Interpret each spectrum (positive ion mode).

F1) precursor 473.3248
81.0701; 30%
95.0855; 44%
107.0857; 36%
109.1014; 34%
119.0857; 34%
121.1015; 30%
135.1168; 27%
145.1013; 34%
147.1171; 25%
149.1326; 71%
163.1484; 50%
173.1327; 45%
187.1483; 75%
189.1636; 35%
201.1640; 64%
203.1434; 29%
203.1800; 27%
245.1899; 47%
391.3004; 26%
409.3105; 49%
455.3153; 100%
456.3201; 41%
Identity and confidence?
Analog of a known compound (C=C(C)C1CCC2(C(=O)O)CCC3(C)C(CCC4C5(C)CCC(=O)C(C)(C)C5C(O)CC43C)C12); mass difference +1.9793, +O -CH2. (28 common, 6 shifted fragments) Formula C29H44O5, [M+H]+. The scaffold is a hypothesis. Retention time: 312 s.
Assigned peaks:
- 455.3153: C29H43O4+ (loss of H2O)
- 409.3105: C28H41O2+ (loss of CH2O2 + H2O)
- 391.3004: C28H39O+ (loss of CH6O4)
- 203.1800: C15H23+
- 203.1434: C14H19O+
- 201.1640: C15H21+
- 189.1636: C14H21+
- 187.1483: C14H19+
- 173.1327: C13H17+
- 163.1484: C12H19+
- 149.1326: C11H17+
- 147.1171: C11H15+
- 145.1013: C11H13+
- 135.1168: C10H15+
- 121.1015: C9H13+
- 119.0857: C9H11+
- 109.1014: C8H13+
- 107.0857: C8H11+
- 95.0855: C7H11+
- 81.0701: C6H9+

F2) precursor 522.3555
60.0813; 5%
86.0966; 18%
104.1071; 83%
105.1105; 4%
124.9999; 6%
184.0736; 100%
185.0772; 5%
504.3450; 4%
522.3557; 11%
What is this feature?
Level 3: LPC 18:1 | C26H52NO7P | [M+H]+. The chain is known only by its carbons and double bonds. Retention time: 313 s.
Assigned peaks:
- 522.3557: C26H53NO7P+ (precursor)
- 504.3450: C26H51NO6P+ (loss of H2O)
- 184.0736: C5H15NO4P+
- 124.9999: C2H6O4P+
- 104.1071: C5H14NO+
- 86.0966: C5H12N+
- 60.0813: C3H10N+

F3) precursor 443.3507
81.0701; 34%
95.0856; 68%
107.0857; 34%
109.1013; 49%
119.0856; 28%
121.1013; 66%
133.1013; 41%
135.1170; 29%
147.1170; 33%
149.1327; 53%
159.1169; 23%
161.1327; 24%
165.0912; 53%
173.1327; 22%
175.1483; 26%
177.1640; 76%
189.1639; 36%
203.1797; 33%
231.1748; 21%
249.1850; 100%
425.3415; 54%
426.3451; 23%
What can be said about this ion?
Level 3: related to the [M+H-H2O]+ ion of 24(S)-hydroxycholesterol, CC(C)C(O)CCC(C)C1CCC2C3CC=C4CC(O)CCC4(C)C3CCC12C, with +C2H2O2 (+58.0055 Da). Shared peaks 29, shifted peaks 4. Ion formula C29H47O3+. Treat the relationship as a lead only. Retention time: 313 s.
Assigned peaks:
- 425.3415: C29H45O2+ (loss of H2O)
- 249.1850: C16H25O2+
- 203.1797: C15H23+
- 189.1639: C14H21+
- 177.1640: C13H21+
- 175.1483: C13H19+
- 173.1327: C13H17+
- 165.0912: C10H13O2+
- 161.1327: C12H17+
- 159.1169: C12H15+
- 149.1327: C11H17+
- 147.1170: C11H15+
- 135.1170: C10H15+
- 133.1013: C10H13+
- 121.1013: C9H13+
- 119.0856: C9H11+
- 109.1013: C8H13+
- 107.0857: C8H11+
- 95.0856: C7H11+
- 81.0701: C6H9+

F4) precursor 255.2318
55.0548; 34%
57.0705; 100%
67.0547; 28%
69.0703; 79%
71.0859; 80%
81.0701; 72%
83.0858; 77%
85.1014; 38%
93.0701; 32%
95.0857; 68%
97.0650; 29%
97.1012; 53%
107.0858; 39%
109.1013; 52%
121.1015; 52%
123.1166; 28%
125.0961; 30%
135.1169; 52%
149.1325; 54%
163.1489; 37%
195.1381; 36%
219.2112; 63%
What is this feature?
Composition C16H31O2+; not identified further. Class: Fatty Acyls. Retention time: 315 s.
Assigned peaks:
- 219.2112: C16H27+ (loss of 2 H2O)
- 135.1169: C10H15+
- 125.0961: C8H13O+
- 123.1166: C9H15+
- 121.1015: C9H13+
- 109.1013: C8H13+
- 107.0858: C8H11+
- 97.1012: C7H13+
- 97.0650: C6H9O+
- 95.0857: C7H11+
- 93.0701: C7H9+
- 85.1014: C6H13+
- 83.0858: C6H11+
- 81.0701: C6H9+
- 71.0859: C5H11+
- 69.0703: C5H9+
- 67.0547: C5H7+
- 57.0705: C4H9+
- 55.0548: C4H7+

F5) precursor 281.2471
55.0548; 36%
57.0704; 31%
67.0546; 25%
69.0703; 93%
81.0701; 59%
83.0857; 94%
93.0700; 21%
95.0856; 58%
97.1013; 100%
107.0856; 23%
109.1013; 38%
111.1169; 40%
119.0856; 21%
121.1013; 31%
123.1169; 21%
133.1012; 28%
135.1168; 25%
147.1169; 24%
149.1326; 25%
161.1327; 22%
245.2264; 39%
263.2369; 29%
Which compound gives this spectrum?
Composition C18H33O2+; not identified further. Class: Fatty Acyls. Retention time: 315 s.
Assigned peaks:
- 263.2369: C18H31O+ (loss of H2O)
- 245.2264: C18H29+ (loss of 2 H2O)
- 149.1326: C11H17+
- 147.1169: C11H15+
- 135.1168: C10H15+
- 133.1012: C10H13+
- 123.1169: C9H15+
- 121.1013: C9H13+
- 119.0856: C9H11+
- 111.1169: C8H15+
- 109.1013: C8H13+
- 107.0856: C8H11+
- 97.1013: C7H13+
- 95.0856: C7H11+
- 93.0700: C7H9+
- 83.0857: C6H11+
- 81.0701: C6H9+
- 69.0703: C5H9+
- 67.0546: C5H7+
- 57.0704: C4H9+
- 55.0548: C4H7+

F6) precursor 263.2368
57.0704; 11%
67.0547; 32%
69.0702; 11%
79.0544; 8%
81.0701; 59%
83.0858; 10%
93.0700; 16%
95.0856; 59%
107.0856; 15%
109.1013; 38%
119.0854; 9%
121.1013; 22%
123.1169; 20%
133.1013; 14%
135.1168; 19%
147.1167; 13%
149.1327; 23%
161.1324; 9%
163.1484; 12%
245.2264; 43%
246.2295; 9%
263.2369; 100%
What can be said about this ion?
Composition C18H31O+; not identified further. Class: Fatty Acyls. Retention time: 315 s.
Assigned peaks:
- 263.2369: C18H31O+ (precursor)
- 245.2264: C18H29+ (loss of H2O)
- 163.1484: C12H19+
- 161.1324: C12H17+
- 149.1327: C11H17+
- 147.1167: C11H15+
- 135.1168: C10H15+
- 133.1013: C10H13+
- 123.1169: C9H15+
- 121.1013: C9H13+
- 119.0854: C9H11+
- 109.1013: C8H13+
- 107.0856: C8H11+
- 95.0856: C7H11+
- 93.0700: C7H9+
- 83.0858: C6H11+
- 81.0701: C6H9+
- 79.0544: C6H7+
- 69.0702: C5H9+
- 67.0547: C5H7+
- 57.0704: C4H9+

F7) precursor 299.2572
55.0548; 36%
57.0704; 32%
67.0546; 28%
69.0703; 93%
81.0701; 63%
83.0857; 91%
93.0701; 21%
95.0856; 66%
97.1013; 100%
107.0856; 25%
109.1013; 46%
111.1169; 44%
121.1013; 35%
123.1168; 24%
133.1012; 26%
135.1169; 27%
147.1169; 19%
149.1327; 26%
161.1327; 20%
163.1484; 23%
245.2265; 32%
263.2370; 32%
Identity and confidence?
Composition C18H35O3+; not identified further. Retention time: 315 s.
Assigned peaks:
- 263.2370: C18H31O+ (loss of 2 H2O)
- 245.2265: C18H29+ (loss of 3 H2O)
- 163.1484: C12H19+
- 161.1327: C12H17+
- 149.1327: C11H17+
- 147.1169: C11H15+
- 135.1169: C10H15+
- 133.1012: C10H13+
- 123.1168: C9H15+
- 121.1013: C9H13+
- 111.1169: C8H15+
- 109.1013: C8H13+
- 107.0856: C8H11+
- 97.1013: C7H13+
- 95.0856: C7H11+
- 93.0701: C7H9+
- 83.0857: C6H11+
- 81.0701: C6H9+
- 69.0703: C5H9+
- 67.0546: C5H7+
- 57.0704: C4H9+
- 55.0548: C4H7+

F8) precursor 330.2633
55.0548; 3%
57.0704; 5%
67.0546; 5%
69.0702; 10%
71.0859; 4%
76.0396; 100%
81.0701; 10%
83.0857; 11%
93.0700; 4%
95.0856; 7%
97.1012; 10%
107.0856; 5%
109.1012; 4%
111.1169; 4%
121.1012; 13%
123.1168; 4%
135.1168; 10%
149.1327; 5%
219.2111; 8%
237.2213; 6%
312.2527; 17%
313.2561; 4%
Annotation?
Putatively 3-hydroxyhexadecanoyl glycine (C18H35NO4, [M+H]+): C(CC)CCCCCCCCCCC(O)CC(=O)NCC(=O)O Branching and double-bond position are not determined by this spectrum. Compound class: Organic acids and derivatives / Carboxylic acids and derivatives. Retention time: 317 s.
Assigned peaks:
- 312.2527: C18H34NO3+ (loss of H2O)
- 237.2213: C16H29O+ (loss of C2H7NO3)
- 219.2111: C16H27+
- 149.1327: C11H17+
- 135.1168: C10H15+
- 123.1168: C9H15+
- 121.1012: C9H13+
- 111.1169: C8H15+
- 109.1012: C8H13+
- 107.0856: C8H11+
- 97.1012: C7H13+
- 95.0856: C7H11+
- 93.0700: C7H9+
- 83.0857: C6H11+
- 81.0701: C6H9+
- 76.0396: C2H6NO2+
- 71.0859: C5H11+
- 69.0702: C5H9+
- 67.0546: C5H7+
- 57.0704: C4H9+
- 55.0548: C4H7+

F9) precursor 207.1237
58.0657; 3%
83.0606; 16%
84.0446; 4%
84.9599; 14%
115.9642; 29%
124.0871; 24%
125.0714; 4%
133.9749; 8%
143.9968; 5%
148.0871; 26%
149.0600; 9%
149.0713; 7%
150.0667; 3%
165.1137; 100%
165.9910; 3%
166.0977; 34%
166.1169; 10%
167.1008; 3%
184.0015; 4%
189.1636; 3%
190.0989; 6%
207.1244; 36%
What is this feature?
Composition C10H15N4O+; not identified further. Retention time: 317 s.
Assigned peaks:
- 207.1244: C10H15N4O+ (precursor)
- 190.0989: C10H12N3O+ (loss of NH3)
- 166.0977: C8H12N3O+ (loss of C2H3N)
- 165.1137: C8H13N4+ (loss of C2H2O)
- 149.0713: C8H9N2O+ (loss of C2H6N2)
- 148.0871: C8H10N3+ (loss of C2H5NO)
- 125.0714: C6H9N2O+ (loss of C4H6N2)
- 124.0871: C6H10N3+ (loss of C4H5NO)
- 84.0446: C4H6NO+
- 83.0606: C4H7N2+

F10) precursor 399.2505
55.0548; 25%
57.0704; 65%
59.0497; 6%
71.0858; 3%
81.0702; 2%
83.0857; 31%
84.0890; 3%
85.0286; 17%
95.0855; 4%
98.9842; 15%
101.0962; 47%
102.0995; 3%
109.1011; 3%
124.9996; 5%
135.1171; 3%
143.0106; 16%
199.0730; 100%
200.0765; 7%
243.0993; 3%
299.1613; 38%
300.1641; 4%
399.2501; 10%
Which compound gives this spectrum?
C18H39O7P, seen as [M+H]+; assigned to Tri(butoxyethyl)phosphate, CCCCOCCOP(=O)(OCCOCCCC)OCCOCCCC. Class: Organic phosphoric acids and derivatives. Retention time: 318 s.
Assigned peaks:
- 399.2501: C18H40O7P+ (precursor)
- 299.1613: C12H28O6P+
- 199.0730: C6H16O5P+
- 143.0106: C2H8O5P+
- 124.9996: C2H6O4P+
- 101.0962: C6H13O+
- 98.9842: H4O4P+
- 85.0286: C4H5O2+
- 83.0857: C6H11+
- 59.0497: C3H7O+
- 57.0704: C4H9+
- 55.0548: C4H7+
Possible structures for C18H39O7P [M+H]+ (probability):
- Tri(butoxyethyl)phosphate, CCCCOCCOP(=O)(OCCOCCCC)OCCOCCCC, p=96%
- not listed, p=4%

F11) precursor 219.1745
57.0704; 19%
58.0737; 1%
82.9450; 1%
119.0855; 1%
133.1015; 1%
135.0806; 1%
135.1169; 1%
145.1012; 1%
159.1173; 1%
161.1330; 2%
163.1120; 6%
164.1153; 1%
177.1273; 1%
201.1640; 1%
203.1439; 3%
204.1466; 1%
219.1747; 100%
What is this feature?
Composition C15H23O+; not identified further. Retention time: 318 s.
Assigned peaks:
- 219.1747: C15H23O+ (precursor)
- 203.1439: C14H19O+ (loss of CH4)
- 177.1273: C12H17O+ (loss of C3H6)
- 163.1120: C11H15O+ (loss of C4H8)
- 161.1330: C12H17+ (loss of C3H6O)
- 135.1169: C10H15+ (loss of C5H8O)
- 135.0806: C9H11O+ (loss of C6H12)
- 119.0855: C9H11+
- 57.0704: C4H9+

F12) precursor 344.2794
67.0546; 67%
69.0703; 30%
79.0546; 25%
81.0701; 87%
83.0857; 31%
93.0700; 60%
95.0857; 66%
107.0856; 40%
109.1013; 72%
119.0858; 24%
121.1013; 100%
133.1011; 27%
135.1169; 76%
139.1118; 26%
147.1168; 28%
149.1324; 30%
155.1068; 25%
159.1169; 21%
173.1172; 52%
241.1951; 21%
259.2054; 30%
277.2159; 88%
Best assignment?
Composition C19H38NO4+; not identified further. Retention time: 320 s.
Assigned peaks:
- 277.2159: C18H29O2+ (loss of CH9NO2)
- 259.2054: C18H27O+ (loss of CH11NO3)
- 241.1951: C18H25+
- 173.1172: C9H17O3+
- 159.1169: C12H15+
- 155.1068: C9H15O2+
- 149.1324: C11H17+
- 147.1168: C11H15+
- 139.1118: C9H15O+
- 135.1169: C10H15+
- 133.1011: C10H13+
- 121.1013: C9H13+
- 119.0858: C9H11+
- 109.1013: C8H13+
- 107.0856: C8H11+
- 95.0857: C7H11+
- 93.0700: C7H9+
- 83.0857: C6H11+
- 81.0701: C6H9+
- 79.0546: C6H7+
- 69.0703: C5H9+
- 67.0546: C5H7+

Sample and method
Source: Mus musculus
MS platform: Q Exactive
Study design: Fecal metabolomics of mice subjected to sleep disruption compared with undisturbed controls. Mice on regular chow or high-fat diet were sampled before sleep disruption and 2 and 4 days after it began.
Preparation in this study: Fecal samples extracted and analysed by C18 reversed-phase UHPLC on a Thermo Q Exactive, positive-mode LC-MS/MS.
Sample metadata: medium: regular chow diet; method: C18 RP UHPLC, Q Exactive, positive mode; material: feces; time: day 4 of sleep disruption; latitude and longitude as deposited: 42.06 N, 87.67 W; treatment: sleep disruption; strain: C57BL/6N
Dataset: ONR MouseStudy
Repository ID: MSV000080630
